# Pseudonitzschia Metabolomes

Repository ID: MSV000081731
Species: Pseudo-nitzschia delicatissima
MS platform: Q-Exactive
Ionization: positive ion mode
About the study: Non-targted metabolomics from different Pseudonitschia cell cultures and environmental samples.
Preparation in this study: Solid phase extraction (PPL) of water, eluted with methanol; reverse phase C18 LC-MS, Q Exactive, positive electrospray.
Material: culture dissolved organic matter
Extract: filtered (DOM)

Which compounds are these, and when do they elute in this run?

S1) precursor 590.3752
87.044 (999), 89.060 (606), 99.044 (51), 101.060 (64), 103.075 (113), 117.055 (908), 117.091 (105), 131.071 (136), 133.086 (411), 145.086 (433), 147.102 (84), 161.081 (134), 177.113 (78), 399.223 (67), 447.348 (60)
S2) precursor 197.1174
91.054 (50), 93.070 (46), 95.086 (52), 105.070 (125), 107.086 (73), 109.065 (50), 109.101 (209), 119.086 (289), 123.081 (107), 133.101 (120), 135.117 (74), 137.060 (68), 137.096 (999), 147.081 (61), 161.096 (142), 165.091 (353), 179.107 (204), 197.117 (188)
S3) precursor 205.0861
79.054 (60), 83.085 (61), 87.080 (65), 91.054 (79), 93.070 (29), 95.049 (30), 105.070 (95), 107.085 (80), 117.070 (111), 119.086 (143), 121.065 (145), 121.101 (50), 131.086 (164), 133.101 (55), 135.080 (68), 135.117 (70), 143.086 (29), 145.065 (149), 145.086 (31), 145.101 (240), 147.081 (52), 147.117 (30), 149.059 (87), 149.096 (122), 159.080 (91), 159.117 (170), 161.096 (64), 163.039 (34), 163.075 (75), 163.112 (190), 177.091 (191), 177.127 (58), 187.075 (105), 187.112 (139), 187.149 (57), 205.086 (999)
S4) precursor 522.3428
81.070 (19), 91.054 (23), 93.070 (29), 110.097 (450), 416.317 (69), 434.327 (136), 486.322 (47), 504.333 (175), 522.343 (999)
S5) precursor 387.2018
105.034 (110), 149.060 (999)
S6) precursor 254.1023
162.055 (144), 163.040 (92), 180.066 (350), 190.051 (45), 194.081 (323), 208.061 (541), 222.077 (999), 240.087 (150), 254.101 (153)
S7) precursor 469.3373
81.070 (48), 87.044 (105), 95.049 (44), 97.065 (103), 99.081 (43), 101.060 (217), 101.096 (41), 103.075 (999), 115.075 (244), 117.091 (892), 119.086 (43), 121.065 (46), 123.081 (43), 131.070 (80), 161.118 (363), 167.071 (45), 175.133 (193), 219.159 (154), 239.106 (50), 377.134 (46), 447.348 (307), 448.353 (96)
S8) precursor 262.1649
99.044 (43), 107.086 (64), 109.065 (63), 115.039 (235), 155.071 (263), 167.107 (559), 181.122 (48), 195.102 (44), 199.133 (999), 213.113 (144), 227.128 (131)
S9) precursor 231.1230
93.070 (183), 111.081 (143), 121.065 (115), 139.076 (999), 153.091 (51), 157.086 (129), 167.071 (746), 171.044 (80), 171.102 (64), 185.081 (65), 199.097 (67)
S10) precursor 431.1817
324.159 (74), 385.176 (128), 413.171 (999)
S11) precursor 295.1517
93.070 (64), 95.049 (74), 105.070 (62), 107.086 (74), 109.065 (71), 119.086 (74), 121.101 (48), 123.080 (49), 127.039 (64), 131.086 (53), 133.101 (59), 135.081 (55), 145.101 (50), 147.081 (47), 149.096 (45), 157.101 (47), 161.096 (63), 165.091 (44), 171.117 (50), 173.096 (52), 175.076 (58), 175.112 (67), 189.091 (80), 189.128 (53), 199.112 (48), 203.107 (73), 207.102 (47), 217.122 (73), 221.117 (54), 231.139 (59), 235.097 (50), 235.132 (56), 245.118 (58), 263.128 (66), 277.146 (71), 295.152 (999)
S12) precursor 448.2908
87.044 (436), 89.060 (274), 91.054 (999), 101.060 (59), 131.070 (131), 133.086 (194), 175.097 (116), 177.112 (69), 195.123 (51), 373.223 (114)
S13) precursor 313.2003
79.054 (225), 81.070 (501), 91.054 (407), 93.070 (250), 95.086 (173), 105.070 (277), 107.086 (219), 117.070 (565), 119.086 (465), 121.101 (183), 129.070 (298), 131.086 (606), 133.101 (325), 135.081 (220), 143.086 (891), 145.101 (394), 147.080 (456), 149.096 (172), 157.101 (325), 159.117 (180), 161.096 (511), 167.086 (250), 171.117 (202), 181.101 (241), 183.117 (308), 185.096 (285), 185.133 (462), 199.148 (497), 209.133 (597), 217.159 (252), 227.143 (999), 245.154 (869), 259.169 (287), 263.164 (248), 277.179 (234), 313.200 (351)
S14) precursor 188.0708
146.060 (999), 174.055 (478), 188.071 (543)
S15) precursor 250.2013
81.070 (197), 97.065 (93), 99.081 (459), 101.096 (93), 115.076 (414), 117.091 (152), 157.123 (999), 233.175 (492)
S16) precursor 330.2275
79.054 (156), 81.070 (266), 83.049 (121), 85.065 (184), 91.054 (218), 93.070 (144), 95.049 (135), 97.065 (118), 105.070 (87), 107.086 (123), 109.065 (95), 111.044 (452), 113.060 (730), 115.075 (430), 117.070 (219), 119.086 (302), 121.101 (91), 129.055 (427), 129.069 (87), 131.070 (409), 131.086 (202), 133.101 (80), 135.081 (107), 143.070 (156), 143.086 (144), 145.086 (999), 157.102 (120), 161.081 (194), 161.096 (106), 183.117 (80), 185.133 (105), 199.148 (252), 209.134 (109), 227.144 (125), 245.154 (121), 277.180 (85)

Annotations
S1 (590.3752): Assigned ions: 145.086 C7H13O3+, 133.086 C6H13O3+, 131.071 C6H11O3+, 117.055 C5H9O3+, 89.060 C4H9O2+, 87.044 C4H7O2+. C26H56NO13+; most likely C26H52O13 as [M+NH4]+. No structure assigned. Class: Carboxylic acids and derivatives. Estimated probability 0.99. Elutes at 6.2 min.
Chance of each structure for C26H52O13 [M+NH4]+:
- COC(=O)COCCOCCOCCOCCOCCOCCOCCOCCOCCOCCOC(C)C, p=0.08
- CCOCCOCCOCCOCCOCCOCCOCCOCCOCCOCCOCCC(=O)OC, p=0.03
- other, p=0.89
S2 (197.1174): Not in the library, but it fragments like Methyl jasmonate (CCC=CCC1C(=O)CCC1CC(=O)OC) offset by -28.0313 = -C2H4. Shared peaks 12, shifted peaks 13. Likely C11H16O3, observed as [M+H]+. Treat the relationship as a lead only. Elutes at 6.5 min.
S3 (205.0861): The ion is C12H13O3+. Elutes at 6.8 min.
S4 (522.3428): Fragment formulas: 504.333 C29H46NO6+, 434.327 C26H44NO4+, 416.317 C26H42NO3+, 110.097 C7H12N+. The ion is C29H48NO7+. Estimated probability 0.99. Elutes at 7.0 min.
S5 (387.2018): Peaks explained: 149.060 C9H9O2+, 105.034 C7H5O+. The ion is best explained as C19H31O8+. Elutes at 6.6 min.
S6 (254.1023): The ion is C12H16NO5+. Elutes at 6.7 min.
Chance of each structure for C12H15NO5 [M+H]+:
- COC(=O)CCc1c(C=O)[nH]c(C(=O)OC)c1C, p=0.08
- methyl 2-cyano-5-(2-methoxy-5-oxofuran-2-yl)pentanoate, COC(=O)C(C#N)CCCC1(OC)C=CC(=O)O1, p=0.05
- other, p=0.87
S7 (469.3373): Peaks explained: 117.091 C6H13O2+, 103.075 C5H11O2+. C23H49O9+; most likely C23H48O9 as [M+H]+. No structure assigned. Estimated probability 0.97. Elutes at 7.1 min.
Chance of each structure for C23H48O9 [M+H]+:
- CCOCC(O)COC(C)COC(C)COC(C)COC(C)COC(C)COC(C)CO, p=0.10
- CC(O)COC(C)COC(C)COC(C)COC(C)COC(C)COC(C)COCCO (in silico), p=0.09
- CC(CO)OCC(C)OCC(C)OCC(C)OCC(C)OCC(C)OCC(C)OCCO (in silico), p=0.07
- other, p=0.74
S8 (262.1649): C12H24NO5+; most likely C12H20O5 as [M+NH4]+. No structure assigned. Elutes at 6.5 min.
S9 (231.1230): C11H19O5+; most likely C11H18O5 as [M+H]+. No structure assigned. Elutes at 6.2 min.
Chance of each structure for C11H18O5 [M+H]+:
- dimethyl 4-oxononanedioate, COC(=O)CCCCC(=O)CCC(=O)OC, p=0.18
- other, p=0.82
S10 (431.1817): C22H27N2O7+; most likely C22H26N2O7 as [M+H]+. No structure assigned. Elutes at 6.7 min.
S11 (295.1517): The ion is C14H24NaO5+. This ion alone may not settle the call. Elutes at 6.3 min.
S12 (448.2908): Peaks explained: 91.054 C7H7+, 87.044 C4H7O2+. C22H42NO8+; most likely C22H38O8 as [M+NH4]+. No structure assigned. Class: Benzene and substituted derivatives. Estimated probability 0.90. Elutes at 7.1 min.
Chance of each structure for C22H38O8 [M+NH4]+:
- OCCOCCOCCOCCOCCOCCOCCCOCc1ccccc1, p=0.11
- other, p=0.89
S13 (313.2003): Fragments: 245.154 C16H21O2+, 227.143 C16H19O+, 209.133 C16H17+, 143.086 C11H11+, 131.086 C10H11+, 117.070 C9H9+. C17H29O5+; most likely C17H28O5 as [M+H]+. No structure assigned. Estimated probability 0.72. Elutes at 7.1 min.
S14 (188.0708): The ion is C11H10NO2+. Elutes at 6.5 min.
S15 (250.2013): Peaks explained: 233.175 C12H25O4+, 157.123 C9H17O2+. C12H28NO4+; most likely C12H24O4 as [M+NH4]+. No structure assigned. Estimated probability 0.97. Elutes at 6.3 min.
S16 (330.2275): C17H32NO5+; most likely C17H28O5 as [M+NH4]+. No structure assigned. Elutes at 6.8 min.
